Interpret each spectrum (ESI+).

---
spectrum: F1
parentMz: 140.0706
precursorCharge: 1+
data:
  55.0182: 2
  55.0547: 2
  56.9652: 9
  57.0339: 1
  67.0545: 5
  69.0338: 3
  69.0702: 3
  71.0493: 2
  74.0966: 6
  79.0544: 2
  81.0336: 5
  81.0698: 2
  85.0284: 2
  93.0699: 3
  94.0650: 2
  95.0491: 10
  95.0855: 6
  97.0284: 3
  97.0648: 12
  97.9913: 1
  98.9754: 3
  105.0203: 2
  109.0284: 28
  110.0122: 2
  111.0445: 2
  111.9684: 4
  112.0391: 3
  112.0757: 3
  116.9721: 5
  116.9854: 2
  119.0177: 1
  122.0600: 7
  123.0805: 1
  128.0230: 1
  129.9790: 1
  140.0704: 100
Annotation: Composition C7H10NO2+; not identified further. (p = 0.99). RT = 0.4 min.
Peak assignments: 140.0704: precursor | 122.0600: C7H8NO+ (loss of H2O) | 112.0757: C6H10NO+ (loss of CO) | 112.0391: C5H6NO2+ (loss of C2H4) | 111.0445: C6H7O2+ (loss of CH3N) | 109.0284: C6H5O2+ (loss of CH5N) | 97.0648: C6H9O+ (loss of HNCO) | 97.0284: C5H5O2+ (loss of C2H5N) | 95.0491: C6H7O+ (loss of CH3NO) | 94.0650: C6H8N+ (loss of CH2O2) | 85.0284: C4H5O2+ (loss of C3H5N) | 81.0698: C6H9+ (loss of CHNO2) | 81.0336: C5H5O+ (loss of C2H5NO) | 79.0544: C6H7+ (loss of CH3NO2) | 71.0493: C4H7O+ (loss of C3H3NO) | 69.0702: C5H9+ (loss of C2HNO2) | 69.0338: C4H5O+ (loss of C3H5NO) | 67.0545: C5H7+ (loss of C2H3NO2) | 57.0339: C3H5O+ (loss of C4H5NO) | 55.0547: C4H7+ (loss of C3H3NO2) | 55.0182: C3H3O+ (loss of C4H7NO)
Ranked candidates for C7H9NO2 [M+H]+: Rolziracetam, O=C1CCC2CCC(=O)N12 (0.08) | 2-(methylamino)benzene-1,4-diol, CNc1cc(O)ccc1O (0.04) | something else (0.88)

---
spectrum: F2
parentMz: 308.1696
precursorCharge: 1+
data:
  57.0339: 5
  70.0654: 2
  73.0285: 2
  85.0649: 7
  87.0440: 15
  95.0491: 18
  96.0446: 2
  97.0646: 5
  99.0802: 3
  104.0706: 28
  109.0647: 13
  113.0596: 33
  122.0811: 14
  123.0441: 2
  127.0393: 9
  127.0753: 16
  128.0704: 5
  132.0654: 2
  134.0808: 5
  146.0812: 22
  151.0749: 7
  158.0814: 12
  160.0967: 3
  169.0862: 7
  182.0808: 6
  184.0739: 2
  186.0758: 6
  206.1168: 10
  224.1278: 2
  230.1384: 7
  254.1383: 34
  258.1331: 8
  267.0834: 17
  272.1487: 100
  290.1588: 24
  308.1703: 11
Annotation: Tentative composition C13H26NO7+. (p = 0.87). RT = 0.4 min.
Peak assignments: 308.1703: precursor | 290.1588: C13H24NO6+ (loss of H2O) | 272.1487: C13H22NO5+ (loss of 2 H2O) | 258.1331: C12H20NO5+ (loss of CH6O2) | 254.1383: C13H20NO4+ (loss of 3 H2O) | 230.1384: C11H20NO4+ (loss of C2H6O3) | 206.1168: C12H16NO2+ (loss of CH10O5) | 169.0862: C9H13O3+ (loss of C4H13NO4) | 158.0814: C7H12NO3+ (loss of C6H14O4) | 151.0749: C9H11O2+ (loss of C4H15NO5) | 146.0812: C6H12NO3+ (loss of C7H14O4) | 134.0808: C5H12NO3+ (loss of C8H14O4) | 128.0704: C6H10NO2+ (loss of C7H16O5) | 127.0753: C7H11O2+ (loss of C6H15NO5) | 127.0393: C6H7O3+ (loss of C7H19NO4) | 122.0811: C4H12NO3+ (loss of C9H14O4) | 113.0596: C6H9O2+ (loss of C7H17NO5) | 109.0647: C7H9O+ (loss of C6H17NO6) | 104.0706: C4H10NO2+ | 97.0646: C6H9O+ | 95.0491: C6H7O+ | 87.0440: C4H7O2+ | 85.0649: C5H9O+ | 57.0339: C3H5O+

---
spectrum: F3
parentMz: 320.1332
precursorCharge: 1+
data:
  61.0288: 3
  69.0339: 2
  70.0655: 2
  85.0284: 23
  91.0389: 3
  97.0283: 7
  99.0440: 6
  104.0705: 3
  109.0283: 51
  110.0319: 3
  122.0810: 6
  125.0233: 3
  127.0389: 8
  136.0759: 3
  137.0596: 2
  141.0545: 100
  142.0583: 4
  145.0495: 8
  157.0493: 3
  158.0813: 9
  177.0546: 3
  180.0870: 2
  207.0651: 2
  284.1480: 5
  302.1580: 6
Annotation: C13H22NO8+; most likely C13H18O8 as [M+NH4]+. No structure assigned. Likely class: Organooxygen compounds. (p = 0.98). RT = 0.5 min.
Peak assignments: 158.0813: C7H12NO3+ (loss of C6H10O5) | 145.0495: C6H9O4+ (loss of C7H13NO4) | 141.0545: C7H9O3+ (loss of C6H13NO5) | 127.0389: C6H7O3+ (loss of C7H15NO5) | 109.0283: C6H5O2+ | 99.0440: C5H7O2+ | 97.0283: C5H5O2+ | 85.0284: C4H5O2+
Ranked candidates for C13H18O8 [M+NH4]+: Methoxybenzenediol + O-Hex, COc1cc(O)ccc1OC1OC(CO)C(O)C(O)C1O (0.26) | COc1cc(O)cc(OC2OC(CO)C(O)C(O)C2O)c1 (0.13) | Tachioside, COc1cc(OC2OC(CO)C(O)C(O)C2O)ccc1O (0.12) | COc1ccc(O)c(OC2OC(CO)C(O)C(O)C2O)c1 (0.07) | COc1c(O)cccc1OC1OC(CO)C(O)C(O)C1O (0.06) | something else (0.36)

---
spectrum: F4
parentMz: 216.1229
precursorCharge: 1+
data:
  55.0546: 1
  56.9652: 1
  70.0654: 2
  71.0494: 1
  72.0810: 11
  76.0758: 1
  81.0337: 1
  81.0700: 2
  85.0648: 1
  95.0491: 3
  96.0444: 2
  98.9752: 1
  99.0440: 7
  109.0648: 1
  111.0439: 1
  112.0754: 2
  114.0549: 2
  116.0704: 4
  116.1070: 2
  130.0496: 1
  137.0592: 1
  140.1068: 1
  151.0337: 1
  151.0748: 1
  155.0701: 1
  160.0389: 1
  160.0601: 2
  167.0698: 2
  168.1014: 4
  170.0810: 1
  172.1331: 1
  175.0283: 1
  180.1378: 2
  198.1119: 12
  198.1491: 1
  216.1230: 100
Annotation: C10H18NO4+; most likely C10H17NO4 as [M+H]+. No structure assigned. (p = 0.91). RT = 0.5 min.
Peak assignments: 216.1230: precursor | 198.1119: C10H16NO3+ (loss of H2O) | 172.1331: C9H18NO2+ (loss of CO2) | 170.0810: C8H12NO3+ (loss of C2H6O) | 168.1014: C9H14NO2+ (loss of CH4O2) | 167.0698: C9H11O3+ (loss of CH7NO) | 160.0601: C6H10NO4+ (loss of C4H8) | 155.0701: C8H11O3+ (loss of C2H7NO) | 151.0748: C9H11O2+ (loss of CH7NO2) | 140.1068: C8H14NO+ (loss of C2H4O3) | 137.0592: C8H9O2+ (loss of C2H9NO2) | 130.0496: C5H8NO3+ (loss of C5H10O) | 116.1070: C6H14NO+ (loss of C4H4O3) | 116.0704: C5H10NO2+ (loss of C5H8O2) | 114.0549: C5H8NO2+ (loss of C5H10O2) | 112.0754: C6H10NO+ (loss of C4H8O3) | 111.0439: C6H7O2+ (loss of C4H11NO2) | 109.0648: C7H9O+ (loss of C3H9NO3) | 99.0440: C5H7O2+ (loss of C5H11NO2) | 96.0444: C5H6NO+ (loss of C5H12O3) | 95.0491: C6H7O+ (loss of C4H11NO3) | 85.0648: C5H9O+ (loss of C5H9NO3) | 81.0700: C6H9+ (loss of C4H9NO4) | 81.0337: C5H5O+ (loss of C5H13NO3) | 76.0758: C3H10NO+ (loss of C7H8O3) | 72.0810: C4H10N+ (loss of C6H8O4) | 71.0494: C4H7O+ (loss of C6H11NO3) | 70.0654: C4H8N+ (loss of C6H10O4) | 55.0546: C4H7+ (loss of C6H11NO4)
Ranked candidates for C10H17NO4 [M+H]+: 3-methyl-2-(4-oxopentanoylamino)butanoic acid, CC(=O)CCC(=O)NC(C(=O)O)C(C)C (0.26) | something else (0.74)

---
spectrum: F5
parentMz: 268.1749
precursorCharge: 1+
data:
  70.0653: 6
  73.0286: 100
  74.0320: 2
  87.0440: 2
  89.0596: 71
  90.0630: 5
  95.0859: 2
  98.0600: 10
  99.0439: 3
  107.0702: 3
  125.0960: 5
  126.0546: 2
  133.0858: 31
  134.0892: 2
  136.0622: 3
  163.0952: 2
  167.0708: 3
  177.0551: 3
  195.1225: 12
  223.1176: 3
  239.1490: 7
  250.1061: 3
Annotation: C11H26NO6+; most likely C11H22O6 as [M+NH4]+. No structure assigned. (p = 0.96). RT = 0.5 min.
Peak assignments: 239.1490: C10H23O6+ (loss of CH3N) | 195.1225: C8H19O5+ (loss of C3H7NO) | 133.0858: C6H13O3+ (loss of C5H13NO3) | 125.0960: C8H13O+ (loss of C3H13NO5) | 89.0596: C4H9O2+ (loss of C7H17NO4) | 73.0286: C3H5O2+ (loss of C8H21NO4)
Ranked candidates for C11H22O6 [M+NH4]+: CCOCCOCCOCCOCCOC=O (in silico) (0.10) | 3-[2-[2-[2-(2-hydroxyethoxy)ethoxy]ethoxy]ethoxy]propanal, O=CCCOCCOCCOCCOCCO (0.09) | 2-[2-[2-[2-(oxiran-2-ylmethoxy)ethoxy]ethoxy]ethoxy]ethanol, OCCOCCOCCOCCOCC1CO1 (0.04) | something else (0.77)

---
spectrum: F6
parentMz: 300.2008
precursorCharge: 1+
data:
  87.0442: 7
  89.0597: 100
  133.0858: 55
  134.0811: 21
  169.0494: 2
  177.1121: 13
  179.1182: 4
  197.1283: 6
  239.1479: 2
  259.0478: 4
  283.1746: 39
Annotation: Composition C12H30NO7+; not identified further. Likely class: Organooxygen compounds. (p = 1.00). RT = 0.5 min.
Peak assignments: 283.1746: C12H27O7+ (loss of NH3) | 133.0858: C6H13O3+ (loss of C6H17NO4) | 89.0597: C4H9O2+ | 87.0442: C4H7O2+

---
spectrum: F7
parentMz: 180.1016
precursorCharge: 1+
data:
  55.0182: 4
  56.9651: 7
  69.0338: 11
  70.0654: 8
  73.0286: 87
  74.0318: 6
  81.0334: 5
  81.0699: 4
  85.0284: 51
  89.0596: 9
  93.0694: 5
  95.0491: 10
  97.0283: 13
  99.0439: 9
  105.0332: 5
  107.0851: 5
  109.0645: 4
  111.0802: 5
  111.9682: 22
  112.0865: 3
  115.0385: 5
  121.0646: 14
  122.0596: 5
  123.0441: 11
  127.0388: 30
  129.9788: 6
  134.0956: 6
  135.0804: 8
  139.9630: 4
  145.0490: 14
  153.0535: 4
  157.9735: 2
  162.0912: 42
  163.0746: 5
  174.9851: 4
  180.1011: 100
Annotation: Ion C10H14NO2+; neutral C10H13NO2, RDBE 5; structure open. RT = 0.5 min.
Peak assignments: 180.1011: precursor | 163.0746: C10H11O2+ (loss of NH3) | 162.0912: C10H12NO+ (loss of H2O) | 135.0804: C9H11O+ (loss of CH3NO) | 134.0956: C9H12N+ (loss of CH2O2) | 123.0441: C7H7O2+ (loss of C3H7N) | 122.0596: C7H8NO+ (loss of C3H6O) | 121.0646: C8H9O+ (loss of C2H5NO) | 111.0802: C7H11O+ (loss of C3H3NO) | 109.0645: C7H9O+ (loss of C3H5NO) | 107.0851: C8H11+ (loss of C2H3NO2) | 105.0332: C7H5O+ (loss of C3H9NO) | 99.0439: C5H7O2+ (loss of C5H7N) | 97.0283: C5H5O2+ (loss of C5H9N) | 95.0491: C6H7O+ (loss of C4H7NO) | 93.0694: C7H9+ (loss of C3H5NO2) | 85.0284: C4H5O2+ (loss of C6H9N) | 81.0699: C6H9+ (loss of C4H5NO2) | 81.0334: C5H5O+ (loss of C5H9NO) | 73.0286: C3H5O2+ (loss of C7H9N) | 70.0654: C4H8N+ (loss of C6H6O2) | 69.0338: C4H5O+ (loss of C6H9NO) | 55.0182: C3H3O+ (loss of C7H11NO)

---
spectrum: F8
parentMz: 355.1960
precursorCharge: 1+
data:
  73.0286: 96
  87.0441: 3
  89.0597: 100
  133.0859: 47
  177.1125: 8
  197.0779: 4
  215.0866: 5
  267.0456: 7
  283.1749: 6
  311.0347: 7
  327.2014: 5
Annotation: C15H31O9+; most likely C15H30O9 as [M+H]+. No structure assigned. Likely class: Carboxylic acids and derivatives. (p = 0.98). RT = 0.5 min.
Peak assignments: 327.2014: C14H31O8+ (loss of CO) | 283.1749: C12H27O7+ (loss of C3H4O2) | 177.1125: C8H17O4+ (loss of C7H14O5) | 133.0859: C6H13O3+ | 89.0597: C4H9O2+ | 73.0286: C3H5O2+
Ranked candidates for C15H30O9 [M+H]+: O=COCCOCCOCCOCCOCCOCCOCCO (in silico) (0.22) | something else (0.78)

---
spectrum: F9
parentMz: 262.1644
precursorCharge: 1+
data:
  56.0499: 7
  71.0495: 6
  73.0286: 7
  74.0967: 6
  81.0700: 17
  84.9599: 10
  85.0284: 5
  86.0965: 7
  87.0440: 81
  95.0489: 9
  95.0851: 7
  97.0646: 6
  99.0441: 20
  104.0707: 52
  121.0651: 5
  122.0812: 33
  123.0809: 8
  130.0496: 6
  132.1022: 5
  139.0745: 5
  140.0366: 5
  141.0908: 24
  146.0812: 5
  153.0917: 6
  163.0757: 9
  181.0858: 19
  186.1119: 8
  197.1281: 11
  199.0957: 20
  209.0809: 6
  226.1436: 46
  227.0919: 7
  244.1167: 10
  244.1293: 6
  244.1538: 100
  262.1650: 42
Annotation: C12H24NO5+; most likely C12H23NO5 as [M+H]+. No structure assigned. (p = 0.72). RT = 0.5 min.
Peak assignments: 262.1650: precursor | 244.1538: C12H22NO4+ (loss of H2O) | 226.1436: C12H20NO3+ (loss of 2 H2O) | 199.0957: C10H15O4+ (loss of C2H9NO) | 186.1119: C9H16NO3+ (loss of C3H8O2) | 181.0858: C10H13O3+ (loss of C2H11NO2) | 163.0757: C10H11O2+ (loss of C2H13NO3) | 153.0917: C9H13O2+ (loss of C3H11NO3) | 146.0812: C6H12NO3+ (loss of C6H12O2) | 141.0908: C8H13O2+ (loss of C4H11NO3) | 139.0745: C8H11O2+ (loss of C4H13NO3) | 132.1022: C6H14NO2+ (loss of C6H10O3) | 130.0496: C5H8NO3+ (loss of C7H16O2) | 123.0809: C8H11O+ (loss of C4H13NO4) | 122.0812: C4H12NO3+ (loss of C8H12O2) | 121.0651: C8H9O+ (loss of C4H15NO4) | 104.0707: C4H10NO2+ (loss of C8H14O3) | 99.0441: C5H7O2+ (loss of C7H17NO3) | 97.0646: C6H9O+ (loss of C6H15NO4) | 95.0851: C7H11+ (loss of C5H13NO5) | 95.0489: C6H7O+ (loss of C6H17NO4) | 87.0440: C4H7O2+ (loss of C8H17NO3) | 86.0965: C5H12N+ (loss of C7H12O5) | 85.0284: C4H5O2+ (loss of C8H19NO3) | 81.0700: C6H9+ (loss of C6H15NO5) | 74.0967: C4H12N+ (loss of C8H12O5) | 73.0286: C3H5O2+ (loss of C9H19NO3) | 71.0495: C4H7O+ (loss of C8H17NO4) | 56.0499: C3H6N+
Ranked candidates for C12H23NO5 [M+H]+: O=C(CCC1CCCCO1)NC(CO)(CO)CO (0.15) | something else (0.85)

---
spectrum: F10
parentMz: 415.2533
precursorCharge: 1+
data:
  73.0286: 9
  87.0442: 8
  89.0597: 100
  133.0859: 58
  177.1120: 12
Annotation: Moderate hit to Nonaethylene glycol, O(CCO)CCOCCOCCOCCOCCOCCOCCOCCO; C18H38O10 as [M+H]+. The formula is firmer than the structure. Compound class: Organic oxygen compounds > Organooxygen compounds. RT = 0.6 min.
Peak assignments: 177.1120: C8H17O4+ | 133.0859: C6H13O3+ | 89.0597: C4H9O2+ | 87.0442: C4H7O2+

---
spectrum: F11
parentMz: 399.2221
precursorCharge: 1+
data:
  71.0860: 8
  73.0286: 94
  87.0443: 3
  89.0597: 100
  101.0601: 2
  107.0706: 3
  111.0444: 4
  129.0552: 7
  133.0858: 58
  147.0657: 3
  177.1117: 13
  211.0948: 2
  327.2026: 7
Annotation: C17H35O10+; most likely C17H34O10 as [M+H]+. No structure assigned. (p = 0.93). RT = 0.6 min.
Peak assignments: 327.2026: C14H31O8+ (loss of C3H4O2) | 177.1117: C8H17O4+ | 133.0858: C6H13O3+ | 129.0552: C6H9O3+ | 111.0444: C6H7O2+ | 89.0597: C4H9O2+ | 73.0286: C3H5O2+ | 71.0860: C5H11+
Ranked candidates for C17H34O10 [M+H]+: O=COCCOCCOCCOCCOCCOCCOCCOCCO (in silico) (0.17) | O=C(O)CCOCCOCCOCCOCCOCCOCCOCCO (0.15) | something else (0.68)

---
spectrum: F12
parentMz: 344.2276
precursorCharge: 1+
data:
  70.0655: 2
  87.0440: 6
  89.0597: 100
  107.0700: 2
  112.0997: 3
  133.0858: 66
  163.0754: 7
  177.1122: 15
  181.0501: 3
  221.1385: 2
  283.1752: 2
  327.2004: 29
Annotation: heptaethylene glycol, OCCOCCOCCOCCOCCOCCOCCO; C14H30O8, [M+NH4]+. No standard was run. Likely class: Organooxygen compounds. (p = 0.95). RT = 0.6 min.
Peak assignments: 327.2004: C14H31O8+ (loss of NH3) | 177.1122: C8H17O4+ (piece *CCOCCOCCOCCO) | 163.0754: C10H11O2+ (loss of C4H23NO6) | 133.0858: C6H13O3+ (piece *CCOCCOCCO) | 89.0597: C4H9O2+ (piece *CCOCCO) | 87.0440: C4H7O2+
Ranked candidates for C14H30O8 [M+NH4]+: heptaethylene glycol, OCCOCCOCCOCCOCCOCCOCCO (0.95) | something else (0.05)

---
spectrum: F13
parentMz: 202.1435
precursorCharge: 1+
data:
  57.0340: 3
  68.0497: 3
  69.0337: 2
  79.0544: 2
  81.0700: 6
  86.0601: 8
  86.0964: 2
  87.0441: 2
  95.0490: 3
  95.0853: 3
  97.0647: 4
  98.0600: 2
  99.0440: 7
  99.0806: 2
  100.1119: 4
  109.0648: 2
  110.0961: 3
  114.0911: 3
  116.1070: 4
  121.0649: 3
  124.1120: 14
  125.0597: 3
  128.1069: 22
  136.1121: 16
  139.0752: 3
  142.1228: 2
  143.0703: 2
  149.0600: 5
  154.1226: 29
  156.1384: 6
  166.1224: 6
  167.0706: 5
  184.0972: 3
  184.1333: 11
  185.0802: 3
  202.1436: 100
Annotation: Composition C10H20NO3+; not identified further. (p = 0.98). RT = 0.6 min.
Peak assignments: 202.1436: precursor | 184.1333: C10H18NO2+ (loss of H2O) | 166.1224: C10H16NO+ (loss of 2 H2O) | 156.1384: C9H18NO+ (loss of CH2O2) | 154.1226: C9H16NO+ (loss of CH4O2) | 143.0703: C7H11O3+ (loss of C3H9N) | 142.1228: C8H16NO+ (loss of C2H4O2) | 139.0752: C8H11O2+ (loss of C2H9NO) | 136.1121: C9H14N+ (loss of CH6O3) | 128.1069: C7H14NO+ (loss of C3H6O2) | 125.0597: C7H9O2+ (loss of C3H11NO) | 124.1120: C8H14N+ (loss of C2H6O3) | 121.0649: C8H9O+ (loss of C2H11NO2) | 116.1070: C6H14NO+ (loss of C4H6O2) | 114.0911: C6H12NO+ (loss of C4H8O2) | 110.0961: C7H12N+ (loss of C3H8O3) | 109.0648: C7H9O+ (loss of C3H11NO2) | 100.1119: C6H14N+ (loss of C4H6O3) | 99.0806: C6H11O+ (loss of C4H9NO2) | 99.0440: C5H7O2+ (loss of C5H13NO) | 98.0600: C5H8NO+ (loss of C5H12O2) | 97.0647: C6H9O+ (loss of C4H11NO2) | 95.0853: C7H11+ (loss of C3H9NO3) | 95.0490: C6H7O+ (loss of C4H13NO2) | 87.0441: C4H7O2+ (loss of C6H13NO) | 86.0964: C5H12N+ (loss of C5H8O3) | 86.0601: C4H8NO+ (loss of C6H12O2) | 81.0700: C6H9+ (loss of C4H11NO3) | 79.0544: C6H7+ (loss of C4H13NO3) | 69.0337: C4H5O+ (loss of C6H15NO2) | 68.0497: C4H6N+ (loss of C6H14O3) | 57.0340: C3H5O+ (loss of C7H15NO2)

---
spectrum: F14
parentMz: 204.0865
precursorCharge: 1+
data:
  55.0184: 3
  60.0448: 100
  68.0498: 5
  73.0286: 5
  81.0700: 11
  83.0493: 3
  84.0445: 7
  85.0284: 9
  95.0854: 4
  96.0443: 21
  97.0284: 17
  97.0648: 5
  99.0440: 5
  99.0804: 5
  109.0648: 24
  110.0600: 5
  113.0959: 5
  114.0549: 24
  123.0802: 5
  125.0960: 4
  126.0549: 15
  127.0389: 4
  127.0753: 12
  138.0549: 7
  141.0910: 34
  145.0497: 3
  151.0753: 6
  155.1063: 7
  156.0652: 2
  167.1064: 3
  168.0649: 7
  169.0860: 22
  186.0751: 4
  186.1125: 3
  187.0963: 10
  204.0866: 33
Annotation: Composition C8H14NO5+; not identified further. (p = 1.00). RT = 0.7 min.
Peak assignments: 204.0866: precursor | 168.0649: C8H10NO3+ (loss of 2 H2O) | 138.0549: C7H8NO2+ (loss of CH6O3) | 127.0753: C7H11O2+ (loss of CH3NO3) | 126.0549: C6H8NO2+ (loss of C2H6O3) | 114.0549: C5H8NO2+ (loss of C3H6O3) | 113.0959: C7H13O+ (loss of CHNO4) | 110.0600: C6H8NO+ (loss of C2H6O4) | 109.0648: C7H9O+ (loss of CH5NO4) | 99.0804: C6H11O+ (loss of C2H3NO4) | 99.0440: C5H7O2+ (loss of C3H7NO3) | 97.0648: C6H9O+ (loss of C2H5NO4) | 97.0284: C5H5O2+ (loss of C3H9NO3) | 96.0443: C5H6NO+ (loss of C3H8O4) | 95.0854: C7H11+ (loss of CH3NO5) | 85.0284: C4H5O2+ (loss of C4H9NO3) | 84.0445: C4H6NO+ (loss of C4H8O4) | 81.0700: C6H9+ (loss of C2H5NO5) | 73.0286: C3H5O2+ (loss of C5H9NO3) | 68.0498: C4H6N+ (loss of C4H8O5) | 60.0448: C2H6NO+ (loss of C6H8O4)

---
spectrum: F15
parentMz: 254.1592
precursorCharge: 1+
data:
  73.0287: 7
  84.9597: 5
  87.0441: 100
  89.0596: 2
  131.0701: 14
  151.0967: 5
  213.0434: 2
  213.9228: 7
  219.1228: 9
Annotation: C10H24NO6+; most likely C10H20O6 as [M+NH4]+. No structure assigned. (p = 0.97). RT = 0.8 min.
Peak assignments: 219.1228: C10H19O5+ (loss of H2O + NH3) | 151.0967: C6H15O4+ (loss of C4H9NO2) | 131.0701: C6H11O3+ (loss of C4H13NO3) | 87.0441: C4H7O2+ (loss of C6H17NO4) | 73.0287: C3H5O2+ (loss of C7H19NO4)
Ranked candidates for C10H20O6 [M+NH4]+: O=CCOCCOCCOCCOCCO (0.07) | 2-[2-[2-(2-hydroxyethoxy)ethoxy]ethoxy]ethyl acetate, CC(=O)OCCOCCOCCOCCO (in silico) (0.03) | something else (0.90)

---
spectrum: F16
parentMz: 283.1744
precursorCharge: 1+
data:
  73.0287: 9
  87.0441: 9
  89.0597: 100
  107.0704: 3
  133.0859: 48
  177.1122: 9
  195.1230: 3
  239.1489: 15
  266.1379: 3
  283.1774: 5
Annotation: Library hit: Hexaethylene glycol; C12H26O7; [M+H]+; OCCOCCOCCOCCOCCOCCO. RT = 0.8 min.
Peak assignments: 283.1774: precursor | 239.1489: C10H23O6+ (loss of C2H4O) | 195.1230: C8H19O5+ (piece *OCCOCCOCCOCCO) | 177.1122: C8H17O4+ (piece *CCOCCOCCOCCO) | 133.0859: C6H13O3+ (piece *CCOCCOCCO) | 89.0597: C4H9O2+ (piece *CCOCCO) | 87.0441: C4H7O2+ (loss of C8H20O5)

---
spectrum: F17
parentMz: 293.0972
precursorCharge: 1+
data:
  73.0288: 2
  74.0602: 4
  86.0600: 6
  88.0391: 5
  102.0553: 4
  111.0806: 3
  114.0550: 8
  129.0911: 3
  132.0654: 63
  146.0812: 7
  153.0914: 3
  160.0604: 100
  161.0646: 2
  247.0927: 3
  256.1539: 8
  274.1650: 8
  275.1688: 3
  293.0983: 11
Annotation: [M+H]+, C10H16N2O8, O=C(O)CN(CCN(CC(=O)O)CC(=O)O)CC(=O)O, EDTA [level 2]. RT = 0.8 min.
Peak assignments: 293.0983: precursor | 247.0927: C9H15N2O6+ (loss of CH2O2) | 160.0604: C6H10NO4+ (piece *CCN(CC(=O)O)CC(=O)O) | 132.0654: C5H10NO3+ (loss of C5H7NO5) | 114.0550: C5H8NO2+ (loss of C5H9NO6) | 102.0553: C4H8NO2+ (loss of C6H9NO6) | 88.0391: C3H6NO2+ | 86.0600: C4H8NO+ | 74.0602: C3H8NO+

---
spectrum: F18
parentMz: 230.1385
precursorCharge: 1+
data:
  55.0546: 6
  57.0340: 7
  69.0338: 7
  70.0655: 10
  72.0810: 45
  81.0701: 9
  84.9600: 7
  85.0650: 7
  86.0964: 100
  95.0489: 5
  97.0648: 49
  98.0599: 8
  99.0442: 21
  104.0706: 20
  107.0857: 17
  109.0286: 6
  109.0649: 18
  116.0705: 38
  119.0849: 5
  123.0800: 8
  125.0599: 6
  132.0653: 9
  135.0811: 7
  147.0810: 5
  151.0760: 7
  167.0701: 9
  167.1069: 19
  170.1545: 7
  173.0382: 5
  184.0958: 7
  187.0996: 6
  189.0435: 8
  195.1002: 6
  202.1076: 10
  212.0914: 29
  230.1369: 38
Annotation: C11H20NO4+; most likely C11H19NO4 as [M+H]+. No structure assigned. (p = 0.84). RT = 0.9 min.
Peak assignments: 230.1369: precursor | 202.1076: C9H16NO4+ (loss of C2H4) | 184.0958: C9H14NO3+ (loss of C2H6O) | 167.1069: C10H15O2+ (loss of CH5NO2) | 167.0701: C9H11O3+ (loss of C2H9NO) | 151.0760: C9H11O2+ (loss of C2H9NO2) | 147.0810: C10H11O+ (loss of CH9NO3) | 135.0811: C9H11O+ (loss of C2H9NO3) | 132.0653: C5H10NO3+ (loss of C6H10O) | 125.0599: C7H9O2+ (loss of C4H11NO2) | 123.0800: C8H11O+ (loss of C3H9NO3) | 119.0849: C9H11+ (loss of C2H9NO4) | 116.0705: C5H10NO2+ (loss of C6H10O2) | 109.0649: C7H9O+ (loss of C4H11NO3) | 109.0286: C6H5O2+ (loss of C5H15NO2) | 107.0857: C8H11+ (loss of C3H9NO4) | 104.0706: C4H10NO2+ (loss of C7H10O2) | 99.0442: C5H7O2+ (loss of C6H13NO2) | 98.0599: C5H8NO+ (loss of C6H12O3) | 97.0648: C6H9O+ (loss of C5H11NO3) | 95.0489: C6H7O+ (loss of C5H13NO3) | 86.0964: C5H12N+ (loss of C6H8O4) | 85.0650: C5H9O+ (loss of C6H11NO3) | 81.0701: C6H9+ (loss of C5H11NO4) | 72.0810: C4H10N+ (loss of C7H10O4) | 70.0655: C4H8N+ (loss of C7H12O4) | 69.0338: C4H5O+ (loss of C7H15NO3) | 57.0340: C3H5O+ (loss of C8H15NO3) | 55.0546: C4H7+ (loss of C7H13NO4)

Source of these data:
Source given for the study: environmental samples
Mass spectrometer: Q Exactive
Preparation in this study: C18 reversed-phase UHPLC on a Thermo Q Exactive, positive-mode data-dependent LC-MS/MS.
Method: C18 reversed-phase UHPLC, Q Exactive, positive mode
Project: EMP 500 Metabolomics
Accession: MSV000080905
